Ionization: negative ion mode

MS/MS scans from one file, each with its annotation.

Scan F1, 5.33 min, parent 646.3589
139.0514,5 = C6H7N2O2-
320.2343,7 = C18H30N3O2-
327.2037,7 = C15H27N4O4-
338.2440,4
341.2196,6 = C16H29N4O4-
396.2252,14 = C18H30N5O5-
580.3718,82 = C29H50N5O7- (loss of CH3ClO)
592.3724,9 = C30H50N5O7- (loss of H3ClO)
610.3827,31 = C30H52N5O8- (loss of HCl)
646.3591,100 = C30H53ClN5O8- (precursor)
Interpretation: C30H53ClN5O8-; most likely C30H53N5O8 as [M+Cl]-. No structure assigned. (p = 0.99)

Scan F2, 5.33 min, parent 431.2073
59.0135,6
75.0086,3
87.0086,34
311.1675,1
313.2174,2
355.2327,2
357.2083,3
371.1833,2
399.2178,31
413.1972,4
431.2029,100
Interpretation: Unknown.

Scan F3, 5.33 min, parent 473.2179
75.0085,8 = C2H3O3-
293.1915,10 = C21H25O-
351.1973,3 = C23H27O3-
355.1921,6 = C22H27O4-
357.2082,10 = C22H29O4-
371.1864,3
397.2020,4 = C24H29O5- (loss of C2H4O3)
399.1788,4
399.2209,4
413.1973,7 = C24H29O6- (loss of C2H4O2)
427.2128,68 = C25H31O6- (loss of CH2O2)
431.2075,80 = C24H31O7- (loss of C2H2O)
445.2229,8 = C25H33O7- (loss of CO)
473.2187,100 = C26H33O8- (precursor)
Interpretation: Composition C26H33O8-; not identified further. (p = 0.99)

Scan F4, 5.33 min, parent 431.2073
75.0085,4 = C2H3O3-
253.1597,3 = C18H21O-
269.1550,2 = C18H21O2-
297.1499,3 = C19H21O3-
327.1962,2 = C21H27O3-
329.1752,2 = C20H25O4-
355.1915,3 = C22H27O4- (loss of C2H4O3)
399.1727,2
431.2062,100 = C24H31O7- (precursor)
Interpretation: Tentative composition C24H31O7-. (p = 0.87)

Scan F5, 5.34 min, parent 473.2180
59.0135,4 = C2H3O2-
75.0085,6 = C2H3O3-
117.0192,4
209.8510,4
293.1903,9 = C21H25O-
355.1920,5 = C22H27O4-
357.2072,15 = C22H29O4-
397.2017,4
399.2206,5
413.1960,8
413.3390,4
427.2126,100 = C25H31O6- (loss of CH2O2)
431.2075,63 = C24H31O7- (loss of C2H2O)
445.2253,6
473.2197,74 = C26H33O8- (precursor)
Interpretation: Composition C26H33O8-; not identified further. (p = 0.99)

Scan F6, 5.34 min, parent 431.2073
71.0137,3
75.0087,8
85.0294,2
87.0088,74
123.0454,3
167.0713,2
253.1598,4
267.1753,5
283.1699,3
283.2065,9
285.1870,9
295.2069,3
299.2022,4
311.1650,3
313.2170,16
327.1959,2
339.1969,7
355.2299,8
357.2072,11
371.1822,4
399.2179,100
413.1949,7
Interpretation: Unknown.

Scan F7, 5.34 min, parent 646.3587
73.0405,9 = C2H5N2O-
74.0246,12 = C2H4NO2-
101.0721,13 = C4H9N2O-
139.0514,9 = C6H7N2O2-
154.0987,16 = C7H12N3O-
193.1347,11 = C11H17N2O-
210.1617,12 = C11H20N3O-
214.1562,10 = C10H20N3O2-
228.1720,14 = C11H22N3O2-
396.2253,11 = C18H30N5O5-
580.3718,100 = C29H50N5O7- (loss of CH3ClO)
592.3718,13 = C30H50N5O7- (loss of H3ClO)
610.3821,28 = C30H52N5O8- (loss of HCl)
646.3591,9 = C30H53ClN5O8- (precursor)
Interpretation: C30H53ClN5O8-; most likely C30H53N5O8 as [M+Cl]-. No structure assigned. Class: Peptidomimetics. (p = 0.95)

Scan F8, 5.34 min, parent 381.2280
113.0244,3
123.0451,6 = C7H7O2-
153.0555,2
201.1287,1
259.1337,2
293.2125,2
295.1347,1
309.2101,2
319.2284,2
321.1843,2
335.2244,2
337.2389,100 = C20H33O4- (loss of CO2)
339.1963,24
Interpretation: Composition C21H33O6-; not identified further. (p = 0.98)

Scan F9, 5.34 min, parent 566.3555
88.0403,6 = C3H6NO2-
126.0672,2 = C5H8N3O-
144.0779,3 = C5H10N3O2-
159.0776,2 = C6H11N2O3-
165.1034,2 = C9H13N2O-
182.1298,2 = C9H16N3O-
200.1404,2 = C9H18N3O2-
281.1619,2 = C13H21N4O3-
292.2028,3 = C16H26N3O2-
299.1729,10 = C13H23N4O4-
310.2135,2 = C16H28N3O3-
313.1887,3 = C14H25N4O4-
382.2085,2
441.3077,3 = C22H41N4O5-
566.3564,100 = C28H48N5O7- (precursor)
Interpretation: C28H48N5O7-; most likely C28H49N5O7 as [M-H]-. No structure assigned. Class: Peptidomimetics. (p = 0.98).
Possible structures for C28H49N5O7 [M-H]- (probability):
  Isariin C, CCCCCCC1CC(=O)NCC(=O)NC(C(C)C)C(=O)NC(CC(C)C)C(=O)NC(C)C(=O)NC(C)C(=O)O1: 30%
  CCCCCCC(C)C1CC(=O)NCC(=O)NC(C)C(=O)NC(CC(C)C)C(=O)NC(C)C(=O)NC(C)C(=O)O1 (in silico): 3%
  not listed: 67%

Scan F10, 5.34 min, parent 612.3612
88.0402,5 = C3H6NO2-
115.0513,3
228.1715,3
281.1624,4 = C13H21N4O3-
299.1730,9 = C13H23N4O4-
327.2042,4 = C15H27N4O4-
382.2093,3
441.3070,3
484.2777,22 = C22H38N5O7-
566.3561,100 = C28H48N5O7- (loss of CH2O2)
Interpretation: Composition C29H50N5O9-; not identified further. Class: Peptidomimetics. (p = 0.96)

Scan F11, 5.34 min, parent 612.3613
73.0406,6 = C2H5N2O-
88.0404,25 = C3H6NO2-
98.0246,7 = C4H4NO2-
115.0508,6 = C4H7N2O2-
115.0874,11 = C5H11N2O-
126.0673,8 = C5H8N3O-
165.1034,9 = C9H13N2O-
182.1298,24 = C9H16N3O-
200.1414,7 = C9H18N3O2-
228.1715,9 = C11H22N3O2-
239.1508,6
299.1723,19 = C13H23N4O4-
327.2034,7
441.3082,9
484.2778,29 = C22H38N5O7-
566.3560,100 = C28H48N5O7- (loss of CH2O2)
Interpretation: Composition C29H50N5O9-; not identified further. Class: Peptidomimetics. (p = 0.99)

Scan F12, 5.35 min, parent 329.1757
75.0086,3 = C2H3O3-
107.0503,14 = C7H7O-
165.0560,2 = C9H9O3-
183.0665,5 = C9H11O4-
195.0664,5 = C10H11O4-
241.1600,7 = C17H21O- (loss of C3H4O3)
297.1497,3 = C19H21O3- (loss of CH4O)
329.1761,100 = C20H25O4- (precursor)
Interpretation: Composition C20H25O4-; not identified further. (p = 1.00)

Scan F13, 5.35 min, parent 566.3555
73.0406,5 = C2H5N2O-
87.0564,7 = C3H7N2O-
88.0404,29 = C3H6NO2-
97.0411,2 = C4H5N2O-
98.0248,4 = C4H4NO2-
101.0718,1 = C4H9N2O-
115.0517,2 = C4H7N2O2-
115.0877,9 = C5H11N2O-
126.0673,9 = C5H8N3O-
129.1035,2 = C6H13N2O-
144.0779,5 = C5H10N3O2-
155.1191,2 = C8H15N2O-
159.0775,4 = C6H11N2O3-
165.1032,5 = C9H13N2O-
182.1300,14 = C9H16N3O-
183.1140,3 = C9H15N2O2-
200.1407,5 = C9H18N3O2-
228.1719,4 = C11H22N3O2-
239.1520,3 = C11H19N4O2-
257.1256,1 = C10H17N4O4-
281.1626,2 = C13H21N4O3-
292.2024,2 = C16H26N3O2-
299.1724,19 = C13H23N4O4-
310.2139,4 = C16H28N3O3-
313.1876,6 = C14H25N4O4-
382.2083,3
400.2209,1 = C17H30N5O6-
441.3097,3
566.3561,100 = C28H48N5O7- (precursor)
Interpretation: C28H48N5O7-; most likely C28H49N5O7 as [M-H]-. No structure assigned. Class: Peptidomimetics. (p = 0.97).
Possible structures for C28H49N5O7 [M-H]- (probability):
  Isariin C, CCCCCCC1CC(=O)NCC(=O)NC(C(C)C)C(=O)NC(CC(C)C)C(=O)NC(C)C(=O)NC(C)C(=O)O1: 30%
  CCCCCCC(C)C1CC(=O)NCC(=O)NC(C)C(=O)NC(CC(C)C)C(=O)NC(C)C(=O)NC(C)C(=O)O1 (in silico): 3%
  not listed: 67%

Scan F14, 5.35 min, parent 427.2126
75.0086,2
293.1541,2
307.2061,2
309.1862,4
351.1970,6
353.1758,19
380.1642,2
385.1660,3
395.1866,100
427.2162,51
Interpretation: No annotation.

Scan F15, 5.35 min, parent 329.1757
75.0087,4 = C2H3O3-
107.0503,61 = C7H7O-
123.0453,4 = C7H7O2-
133.0296,6 = C8H5O2-
151.0401,5 = C8H7O3-
165.0558,17 = C9H9O3-
183.0664,6 = C9H11O4-
195.0663,6 = C10H11O4-
241.1601,8 = C17H21O- (loss of C3H4O3)
297.1493,4 = C19H21O3- (loss of CH4O)
329.1761,100 = C20H25O4- (precursor)
Interpretation: Composition C20H25O4-; not identified further. (p = 1.00)

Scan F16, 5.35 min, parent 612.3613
73.0406,8 = C2H5N2O-
88.0403,27 = C3H6NO2-
98.0249,8 = C4H4NO2-
115.0878,11 = C5H11N2O-
126.0672,11 = C5H8N3O-
165.1036,11 = C9H13N2O-
182.1300,22 = C9H16N3O-
200.1404,10 = C9H18N3O2-
228.1724,8 = C11H22N3O2-
239.1514,8 = C11H19N4O2-
299.1730,22 = C13H23N4O4-
441.3054,9
484.2783,29 = C22H38N5O7-
566.3561,100 = C28H48N5O7- (loss of CH2O2)
Interpretation: Composition C29H50N5O9-; not identified further. Class: Peptidomimetics. (p = 0.99)

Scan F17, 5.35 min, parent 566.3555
73.0405,5 = C2H5N2O-
87.0563,7 = C3H7N2O-
88.0403,28 = C3H6NO2-
97.0406,3 = C4H5N2O-
98.0248,4 = C4H4NO2-
115.0514,2 = C4H7N2O2-
115.0877,9 = C5H11N2O-
126.0673,10 = C5H8N3O-
129.1037,3 = C6H13N2O-
144.0782,4 = C5H10N3O2-
159.0775,5 = C6H11N2O3-
165.1035,6 = C9H13N2O-
182.1300,17 = C9H16N3O-
183.1145,3 = C9H15N2O2-
200.1404,6 = C9H18N3O2-
228.1715,5 = C11H22N3O2-
239.1520,4 = C11H19N4O2-
281.1643,2
292.2026,2 = C16H26N3O2-
299.1726,22 = C13H23N4O4-
310.2136,5 = C16H28N3O3-
313.1879,6 = C14H25N4O4-
382.2102,4 = C17H28N5O5-
400.2191,2
441.3088,2 = C22H41N4O5-
566.3562,100 = C28H48N5O7- (precursor)
Interpretation: C28H48N5O7-; most likely C28H49N5O7 as [M-H]-. No structure assigned. Class: Peptidomimetics. (p = 0.98).
Possible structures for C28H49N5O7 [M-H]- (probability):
  Isariin C, CCCCCCC1CC(=O)NCC(=O)NC(C(C)C)C(=O)NC(CC(C)C)C(=O)NC(C)C(=O)NC(C)C(=O)O1: 30%
  CCCCCCC(C)C1CC(=O)NCC(=O)NC(C)C(=O)NC(CC(C)C)C(=O)NC(C)C(=O)NC(C)C(=O)O1 (in silico): 3%
  not listed: 67%

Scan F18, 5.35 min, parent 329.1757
75.0086,3 = C2H3O3-
107.0503,13 = C7H7O-
151.0402,1 = C8H7O3-
165.0556,2 = C9H9O3-
183.0664,4 = C9H11O4-
195.0666,4 = C10H11O4-
241.1600,7 = C17H21O- (loss of C3H4O3)
253.1601,1 = C18H21O- (loss of C2H4O3)
269.1552,1 = C18H21O2- (loss of C2H4O2)
297.1498,3 = C19H21O3- (loss of CH4O)
301.1813,1 = C19H25O3- (loss of CO)
329.1761,100 = C20H25O4- (precursor)
Interpretation: Composition C20H25O4-; not identified further. (p = 1.00)
